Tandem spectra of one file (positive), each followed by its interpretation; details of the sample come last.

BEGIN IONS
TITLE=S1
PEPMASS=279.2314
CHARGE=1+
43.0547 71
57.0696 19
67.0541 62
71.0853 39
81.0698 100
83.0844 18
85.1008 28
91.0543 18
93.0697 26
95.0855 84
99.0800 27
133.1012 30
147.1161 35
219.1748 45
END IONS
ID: Composition C18H31O2+; not identified further.
Peak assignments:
  43.0547 C3H7+
  57.0696 C4H9+
  67.0541 C5H7+
  71.0853 C5H11+
  81.0698 C6H9+
  83.0844 C6H11+
  85.1008 C6H13+
  91.0543 C7H7+
  93.0697 C7H9+
  95.0855 C7H11+
  99.0800 C6H11O+
  133.1012 C10H13+
  147.1161 C11H15+
  219.1748 C15H23O+ (loss of C3H8O)

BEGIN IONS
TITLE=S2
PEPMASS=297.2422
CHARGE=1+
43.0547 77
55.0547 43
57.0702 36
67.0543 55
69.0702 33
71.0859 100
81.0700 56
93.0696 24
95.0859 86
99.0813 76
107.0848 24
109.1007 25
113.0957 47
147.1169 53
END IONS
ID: Composition C18H33O3+; not identified further. Likely class: Fatty Acyls.
Peak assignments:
  43.0547 C3H7+
  55.0547 C4H7+
  57.0702 C4H9+
  67.0543 C5H7+
  69.0702 C5H9+
  71.0859 C5H11+
  81.0700 C6H9+
  93.0696 C7H9+
  95.0859 C7H11+
  107.0848 C8H11+
  109.1007 C8H13+
  113.0957 C7H13O+
  147.1169 C11H15+

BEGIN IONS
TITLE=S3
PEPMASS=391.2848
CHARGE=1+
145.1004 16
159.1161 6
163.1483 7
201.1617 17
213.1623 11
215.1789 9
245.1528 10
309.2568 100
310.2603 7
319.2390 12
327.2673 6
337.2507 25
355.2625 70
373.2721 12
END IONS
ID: C24H38O4, [M+H]+: 12-Ketolithocholic acid or an isomer (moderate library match). C1CC(O)CC2CCC3C(CC(=O)C4(C)C(C(C)CCC(=O)O)CCC34)C12C. Class: Steroids and steroid derivatives.
Peak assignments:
  145.1004 C11H13+
  159.1161 C12H15+
  163.1483 C12H19+
  213.1623 C16H21+
  215.1789 C16H23+
  245.1528 C16H21O2+
  309.2568 C23H33+ (loss of CH6O4)
  327.2673 C23H35O+ (loss of CH2O2 + H2O)
  337.2507 C24H33O+ (loss of 3 H2O)
  355.2625 C24H35O2+ (loss of 2 H2O)
  373.2721 C24H37O3+ (loss of H2O)

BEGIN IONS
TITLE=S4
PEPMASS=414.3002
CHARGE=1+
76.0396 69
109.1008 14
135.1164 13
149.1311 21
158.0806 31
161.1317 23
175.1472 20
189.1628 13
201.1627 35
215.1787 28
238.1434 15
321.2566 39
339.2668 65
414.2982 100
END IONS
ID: Composition C26H40NO3+; not identified further. Likely class: Steroids and steroid derivatives.
Peak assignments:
  76.0396 C2H6NO2+
  109.1008 C8H13+
  135.1164 C10H15+
  158.0806 C7H12NO3+
  161.1317 C12H17+
  175.1472 C13H19+
  189.1628 C14H21+
  201.1627 C15H21+
  215.1787 C16H23+
  238.1434 C13H20NO3+
  321.2566 C24H33+ (loss of C2H7NO3)
  339.2668 C24H35O+ (loss of C2H5NO2)
  414.2982 precursor

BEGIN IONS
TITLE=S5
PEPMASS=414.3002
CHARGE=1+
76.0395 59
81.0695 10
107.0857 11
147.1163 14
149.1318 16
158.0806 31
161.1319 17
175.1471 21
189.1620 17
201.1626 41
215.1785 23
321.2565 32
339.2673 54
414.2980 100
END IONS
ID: Composition C26H40NO3+; not identified further. Likely class: Steroids and steroid derivatives.
Peak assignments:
  76.0395 C2H6NO2+
  81.0695 C6H9+
  107.0857 C8H11+
  147.1163 C11H15+
  149.1318 C11H17+
  158.0806 C7H12NO3+
  161.1319 C12H17+
  175.1471 C13H19+
  201.1626 C15H21+
  215.1785 C16H23+
  321.2565 C24H33+ (loss of C2H7NO3)
  339.2673 C24H35O+ (loss of C2H5NO2)
  414.2980 precursor

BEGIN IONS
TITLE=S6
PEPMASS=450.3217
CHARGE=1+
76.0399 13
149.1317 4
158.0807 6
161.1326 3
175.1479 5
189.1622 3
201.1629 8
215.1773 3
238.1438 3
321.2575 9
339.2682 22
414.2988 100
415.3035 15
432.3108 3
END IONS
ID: Glycoursodeoxycholic acid, C26H43NO5, [M+H]+, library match (level 2). SMILES CC(CCC(=O)NCC(=O)O)C1CCC2C3C(O)CC4CC(O)CCC4(C)C3CCC12C The isomer glycodeoxycholic acid (CC(CCC(=O)NCC(=O)O)C1CCC2C3CCC4CC(O)CCC4(C)C3CC(O)C12C) fits about as well. Compound class: Steroids and steroid derivatives.
Peak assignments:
  76.0399 C2H6NO2+
  149.1317 C11H17+
  158.0807 C7H12NO3+
  161.1326 C12H17+
  175.1479 C13H19+
  201.1629 C15H21+
  238.1438 C13H20NO3+
  321.2575 C24H33+
  339.2682 C24H35O+
  414.2988 C26H40NO3+ (loss of 2 H2O)
  432.3108 C26H42NO4+ (loss of H2O)

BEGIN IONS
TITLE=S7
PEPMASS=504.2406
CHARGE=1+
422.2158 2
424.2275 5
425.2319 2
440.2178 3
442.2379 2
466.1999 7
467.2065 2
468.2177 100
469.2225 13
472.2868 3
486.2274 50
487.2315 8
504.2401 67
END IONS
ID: Unknown.

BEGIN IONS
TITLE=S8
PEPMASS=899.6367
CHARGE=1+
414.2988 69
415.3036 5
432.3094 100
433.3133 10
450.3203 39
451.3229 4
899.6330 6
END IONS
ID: Composition C52H87N2O10+; not identified further. Likely class: Steroids and steroid derivatives.
Peak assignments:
  414.2988 C26H40NO3+
  432.3094 C26H42NO4+
  450.3203 C26H44NO5+
  899.6330 precursor

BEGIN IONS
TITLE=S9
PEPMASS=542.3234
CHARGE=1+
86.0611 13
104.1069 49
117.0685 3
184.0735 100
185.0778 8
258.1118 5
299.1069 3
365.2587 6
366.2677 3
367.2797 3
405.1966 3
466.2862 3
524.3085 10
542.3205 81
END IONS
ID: [M+H]+ of LPC 20:5, C28H48NO7P (rule-based lipid annotation). Double-bond position and branching are not determined.
Peak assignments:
  104.1069 C5H14NO+
  184.0735 C5H15NO4P+
  258.1118 C15H16NO3+
  542.3205 precursor

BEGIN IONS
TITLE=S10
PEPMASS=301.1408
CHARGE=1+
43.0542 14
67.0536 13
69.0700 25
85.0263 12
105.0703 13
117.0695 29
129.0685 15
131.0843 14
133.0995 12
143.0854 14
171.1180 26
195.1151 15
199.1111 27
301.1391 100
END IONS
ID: Composition C16H22NaO4+; not identified further.
Peak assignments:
  43.0542 C3H7+
  67.0536 C5H7+
  69.0700 C5H9+
  85.0263 C2H6NaO2+
  105.0703 C8H9+
  117.0695 C9H9+
  131.0843 C10H11+
  143.0854 C11H11+
  199.1111 C14H15O+
  301.1391 precursor

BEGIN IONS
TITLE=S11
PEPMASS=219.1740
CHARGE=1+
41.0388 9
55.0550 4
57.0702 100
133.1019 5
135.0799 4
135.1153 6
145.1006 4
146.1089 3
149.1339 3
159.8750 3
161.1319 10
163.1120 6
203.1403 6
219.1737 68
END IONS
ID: Composition C15H23O+; not identified further.
Ranked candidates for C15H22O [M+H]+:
  17% C=C1C=C(C(C)(C)C)C(=O)C(C(C)(C)C)=C1
  5% 3,5-Di-tert-butylbenzaldehyde, CC(C)(C)c1cc(C=O)cc(C(C)(C)C)c1
  78% not listed
Peak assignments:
  41.0388 C3H5+
  57.0702 C4H9+
  135.0799 C9H11O+ (loss of C6H12)
  161.1319 C12H17+ (loss of C3H6O)
  163.1120 C11H15O+ (loss of C4H8)
  219.1737 precursor

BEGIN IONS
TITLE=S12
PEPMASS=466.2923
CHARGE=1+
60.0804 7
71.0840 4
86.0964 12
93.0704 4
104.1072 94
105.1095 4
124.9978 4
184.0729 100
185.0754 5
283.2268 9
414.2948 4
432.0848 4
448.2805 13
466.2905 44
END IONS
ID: [M+H]+ of LPC 14:1, C22H44NO7P (rule-based lipid annotation).
Peak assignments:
  60.0804 C3H10N+
  86.0964 C5H12N+
  93.0704 C7H9+
  104.1072 C5H14NO+
  184.0729 C5H15NO4P+
  283.2268 C17H31O3+
  448.2805 C22H43NO6P+ (loss of H2O)
  466.2905 precursor

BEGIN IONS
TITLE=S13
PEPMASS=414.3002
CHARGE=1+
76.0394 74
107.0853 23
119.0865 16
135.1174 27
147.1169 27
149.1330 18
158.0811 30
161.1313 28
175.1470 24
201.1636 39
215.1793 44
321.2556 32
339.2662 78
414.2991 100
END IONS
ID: Composition C26H40NO3+; not identified further. Likely class: Steroids and steroid derivatives.
Peak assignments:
  76.0394 C2H6NO2+
  107.0853 C8H11+
  135.1174 C10H15+
  147.1169 C11H15+
  149.1330 C11H17+
  158.0811 C7H12NO3+
  161.1313 C12H17+
  175.1470 C13H19+
  201.1636 C15H21+
  215.1793 C16H23+
  321.2556 C24H33+ (loss of C2H7NO3)
  339.2662 C24H35O+ (loss of C2H5NO2)
  414.2991 precursor

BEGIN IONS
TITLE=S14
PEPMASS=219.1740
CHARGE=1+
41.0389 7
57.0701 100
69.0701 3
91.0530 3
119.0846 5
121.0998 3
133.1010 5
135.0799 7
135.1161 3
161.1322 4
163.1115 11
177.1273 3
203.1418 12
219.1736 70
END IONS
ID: Composition C15H23O+; not identified further.
Ranked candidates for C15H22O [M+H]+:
  17% C=C1C=C(C(C)(C)C)C(=O)C(C(C)(C)C)=C1
  5% 3,5-Di-tert-butylbenzaldehyde, CC(C)(C)c1cc(C=O)cc(C(C)(C)C)c1
  78% not listed
Peak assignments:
  41.0389 C3H5+
  57.0701 C4H9+
  119.0846 C9H11+
  133.1010 C10H13+ (loss of C5H10O)
  135.0799 C9H11O+ (loss of C6H12)
  163.1115 C11H15O+ (loss of C4H8)
  203.1418 C14H19O+ (loss of CH4)
  219.1736 precursor

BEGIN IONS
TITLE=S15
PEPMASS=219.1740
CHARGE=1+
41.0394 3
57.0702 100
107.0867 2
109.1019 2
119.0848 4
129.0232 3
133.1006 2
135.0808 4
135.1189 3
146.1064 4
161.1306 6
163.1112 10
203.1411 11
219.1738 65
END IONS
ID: Composition C15H23O+; not identified further.
Ranked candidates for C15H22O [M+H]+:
  17% C=C1C=C(C(C)(C)C)C(=O)C(C(C)(C)C)=C1
  5% 3,5-Di-tert-butylbenzaldehyde, CC(C)(C)c1cc(C=O)cc(C(C)(C)C)c1
  78% not listed
Peak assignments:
  57.0702 C4H9+
  163.1112 C11H15O+ (loss of C4H8)
  219.1738 precursor

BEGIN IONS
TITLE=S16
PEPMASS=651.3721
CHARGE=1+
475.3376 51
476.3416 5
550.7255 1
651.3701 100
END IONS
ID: No confident match or formula.

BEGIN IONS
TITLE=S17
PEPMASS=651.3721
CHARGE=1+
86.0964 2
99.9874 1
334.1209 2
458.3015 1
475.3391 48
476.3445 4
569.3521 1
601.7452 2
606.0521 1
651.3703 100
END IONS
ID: Unknown.

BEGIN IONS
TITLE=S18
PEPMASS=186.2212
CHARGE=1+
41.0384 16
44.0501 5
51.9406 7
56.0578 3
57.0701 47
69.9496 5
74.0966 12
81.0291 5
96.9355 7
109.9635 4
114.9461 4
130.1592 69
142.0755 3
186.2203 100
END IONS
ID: Composition C12H28N+; not identified further. Likely class: Organonitrogen compounds.
Peak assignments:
  41.0384 C3H5+
  44.0501 C2H6N+
  57.0701 C4H9+
  74.0966 C4H12N+
  130.1592 C8H20N+ (loss of C4H8)
  186.2203 precursor

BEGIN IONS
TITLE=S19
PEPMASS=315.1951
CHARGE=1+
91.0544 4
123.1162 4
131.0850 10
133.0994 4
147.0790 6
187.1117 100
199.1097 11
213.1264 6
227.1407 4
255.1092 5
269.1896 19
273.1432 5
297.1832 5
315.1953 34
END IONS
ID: Level 3: C20H26O3 | [M+H]+ | 1,4a-dimethyl-9-oxo-7-propan-2-yl-3,4,10,10a-tetrahydro-2H-phenanthrene-1-carboxylic acid or isomer | CC(C)c1ccc2c(c1)C(=O)CC1C(C)(C(=O)O)CCCC21C. Class: Lipids and lipid-like molecules / Prenol lipids.
Peak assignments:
  131.0850 C10H11+
  187.1117 C13H15O+
  213.1264 C15H17O+
  269.1896 C19H25O+ (loss of CH2O2)
  315.1953 precursor

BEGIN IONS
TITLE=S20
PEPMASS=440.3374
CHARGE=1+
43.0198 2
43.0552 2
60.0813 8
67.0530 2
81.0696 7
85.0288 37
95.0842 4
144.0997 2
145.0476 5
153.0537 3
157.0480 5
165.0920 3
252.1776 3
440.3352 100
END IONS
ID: Fragments are those of a acylcarnitine. Mass fits CAR 18:2;O, C25H45NO5, as [M+H]+.
Peak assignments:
  60.0813 C3H10N+
  81.0696 C6H9+
  85.0288 C4H5O2+
  153.0537 C8H9O3+
  440.3352 precursor

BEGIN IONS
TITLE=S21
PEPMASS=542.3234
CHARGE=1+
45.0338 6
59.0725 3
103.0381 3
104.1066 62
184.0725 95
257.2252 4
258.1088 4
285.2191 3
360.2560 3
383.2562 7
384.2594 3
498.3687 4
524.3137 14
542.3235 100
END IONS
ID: Fragments are those of a lysophosphatidylcholine. Mass fits LPC 20:5, C28H48NO7P, as [M+H]+. The chain is known only by its carbons and double bonds.
Peak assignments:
  45.0338 C2H5O+
  104.1066 C5H14NO+
  184.0725 C5H15NO4P+
  257.2252 C19H29+
  524.3137 C28H47NO6P+ (loss of H2O)
  542.3235 precursor

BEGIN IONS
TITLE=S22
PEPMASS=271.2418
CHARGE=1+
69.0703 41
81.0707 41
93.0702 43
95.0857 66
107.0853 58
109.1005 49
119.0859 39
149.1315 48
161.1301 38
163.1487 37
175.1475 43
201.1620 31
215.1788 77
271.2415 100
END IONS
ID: Composition C20H31+; not identified further.
Peak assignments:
  69.0703 C5H9+
  93.0702 C7H9+
  95.0857 C7H11+
  107.0853 C8H11+
  109.1005 C8H13+
  119.0859 C9H11+
  149.1315 C11H17+
  163.1487 C12H19+
  175.1475 C13H19+ (loss of C7H12)
  215.1788 C16H23+ (loss of C4H8)
  271.2415 precursor

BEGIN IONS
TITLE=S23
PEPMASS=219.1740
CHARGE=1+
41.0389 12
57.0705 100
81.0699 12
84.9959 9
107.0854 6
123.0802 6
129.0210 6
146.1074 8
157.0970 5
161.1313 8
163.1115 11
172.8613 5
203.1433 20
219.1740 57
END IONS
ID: Composition C15H23O+; not identified further.
Ranked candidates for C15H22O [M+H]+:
  17% C=C1C=C(C(C)(C)C)C(=O)C(C(C)(C)C)=C1
  5% 3,5-Di-tert-butylbenzaldehyde, CC(C)(C)c1cc(C=O)cc(C(C)(C)C)c1
  78% not listed
Peak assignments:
  41.0389 C3H5+
  57.0705 C4H9+
  81.0699 C6H9+
  107.0854 C8H11+
  123.0802 C8H11O+ (loss of C7H12)
  161.1313 C12H17+ (loss of C3H6O)
  163.1115 C11H15O+ (loss of C4H8)
  203.1433 C14H19O+ (loss of CH4)
  219.1740 precursor

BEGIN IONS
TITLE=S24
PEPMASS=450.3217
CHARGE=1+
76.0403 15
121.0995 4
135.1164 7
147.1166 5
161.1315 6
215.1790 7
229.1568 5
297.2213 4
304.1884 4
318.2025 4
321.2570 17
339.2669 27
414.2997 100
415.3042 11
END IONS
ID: Glycoursodeoxycholic acid, CC(CCC(=O)NCC(=O)O)C1CCC2C3C(O)CC4CC(O)CCC4(C)C3CCC12C or a close isomer (C26H43NO5, [M+H]+). Likely class: Steroids and steroid derivatives.
Ranked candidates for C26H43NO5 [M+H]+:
  30% glycodeoxycholic acid, CC(CCC(=O)NCC(=O)O)C1CCC2C3CCC4CC(O)CCC4(C)C3CC(O)C12C
  11% Glycoursodeoxycholic acid, CC(CCC(=O)NCC(=O)O)C1CCC2C3C(O)CC4CC(O)CCC4(C)C3CCC12C
  59% not listed
Peak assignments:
  135.1164 C10H15+
  147.1166 C11H15+
  161.1315 C12H17+
  215.1790 C16H23+
  321.2570 C24H33+
  339.2669 C24H35O+
  414.2997 C26H40NO3+ (loss of 2 H2O)

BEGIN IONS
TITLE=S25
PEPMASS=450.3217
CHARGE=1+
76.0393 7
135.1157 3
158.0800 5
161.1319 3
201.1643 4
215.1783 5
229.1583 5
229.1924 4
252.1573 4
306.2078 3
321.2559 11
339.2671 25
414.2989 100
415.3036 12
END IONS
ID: Glycoursodeoxycholic acid, CC(CCC(=O)NCC(=O)O)C1CCC2C3C(O)CC4CC(O)CCC4(C)C3CCC12C or a close isomer (C26H43NO5, [M+H]+). Likely class: Steroids and steroid derivatives.
Peak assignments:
  76.0393 C2H6NO2+
  158.0800 C7H12NO3+
  215.1783 C16H23+
  229.1583 C16H21O+
  321.2559 C24H33+
  339.2671 C24H35O+
  414.2989 C26H40NO3+ (loss of 2 H2O)

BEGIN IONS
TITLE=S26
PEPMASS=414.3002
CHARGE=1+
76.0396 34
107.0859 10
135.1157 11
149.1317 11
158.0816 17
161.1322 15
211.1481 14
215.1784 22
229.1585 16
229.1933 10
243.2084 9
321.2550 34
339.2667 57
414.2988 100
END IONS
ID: Composition C26H40NO3+; not identified further. Likely class: Steroids and steroid derivatives. Co-elutes with S25, which gives this ion as a fragment: possibly formed in the source.
Peak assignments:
  76.0396 C2H6NO2+
  107.0859 C8H11+
  135.1157 C10H15+
  149.1317 C11H17+
  158.0816 C7H12NO3+
  161.1322 C12H17+
  211.1481 C16H19+
  215.1784 C16H23+
  229.1585 C16H21O+
  339.2667 C24H35O+ (loss of C2H5NO2)
  414.2988 precursor

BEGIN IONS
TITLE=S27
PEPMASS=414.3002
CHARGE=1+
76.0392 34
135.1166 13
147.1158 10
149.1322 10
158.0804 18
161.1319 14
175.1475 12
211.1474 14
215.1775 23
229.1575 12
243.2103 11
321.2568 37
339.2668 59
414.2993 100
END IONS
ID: Composition C26H40NO3+; not identified further. Likely class: Steroids and steroid derivatives.
Peak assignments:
  76.0392 C2H6NO2+
  135.1166 C10H15+
  147.1158 C11H15+
  149.1322 C11H17+
  158.0804 C7H12NO3+
  161.1319 C12H17+
  175.1475 C13H19+
  211.1474 C16H19+
  229.1575 C16H21O+
  243.2103 C18H27+
  321.2568 C24H33+ (loss of C2H7NO3)
  339.2668 C24H35O+ (loss of C2H5NO2)
  414.2993 precursor

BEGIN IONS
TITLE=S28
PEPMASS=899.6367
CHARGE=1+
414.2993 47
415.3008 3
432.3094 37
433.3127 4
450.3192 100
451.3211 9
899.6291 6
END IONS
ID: Composition C52H87N2O10+; not identified further. Likely class: Steroids and steroid derivatives.
Peak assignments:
  414.2993 C26H40NO3+
  432.3094 C26H42NO4+
  450.3192 C26H44NO5+
  899.6291 precursor

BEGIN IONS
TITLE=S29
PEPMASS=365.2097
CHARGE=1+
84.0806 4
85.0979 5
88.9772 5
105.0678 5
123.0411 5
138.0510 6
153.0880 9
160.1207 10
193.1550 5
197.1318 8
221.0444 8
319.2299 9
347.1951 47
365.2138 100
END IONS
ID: Unknown.

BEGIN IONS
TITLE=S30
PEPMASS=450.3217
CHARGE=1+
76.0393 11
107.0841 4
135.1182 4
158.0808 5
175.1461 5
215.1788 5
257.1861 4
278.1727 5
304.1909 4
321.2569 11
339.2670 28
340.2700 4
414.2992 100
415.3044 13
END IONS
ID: Glycoursodeoxycholic acid, CC(CCC(=O)NCC(=O)O)C1CCC2C3C(O)CC4CC(O)CCC4(C)C3CCC12C or a close isomer (C26H43NO5, [M+H]+). Likely class: Steroids and steroid derivatives.
Ranked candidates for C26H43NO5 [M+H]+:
  30% glycodeoxycholic acid, CC(CCC(=O)NCC(=O)O)C1CCC2C3CCC4CC(O)CCC4(C)C3CC(O)C12C
  11% Glycoursodeoxycholic acid, CC(CCC(=O)NCC(=O)O)C1CCC2C3C(O)CC4CC(O)CCC4(C)C3CCC12C
  59% not listed
Peak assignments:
  76.0393 C2H6NO2+
  158.0808 C7H12NO3+
  215.1788 C16H23+
  304.1909 C18H26NO3+
  321.2569 C24H33+
  339.2670 C24H35O+
  414.2992 C26H40NO3+ (loss of 2 H2O)

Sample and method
Organism or sample type: Homo sapiens
MS platform: 6545 Q-TOF LC/MS
Dataset: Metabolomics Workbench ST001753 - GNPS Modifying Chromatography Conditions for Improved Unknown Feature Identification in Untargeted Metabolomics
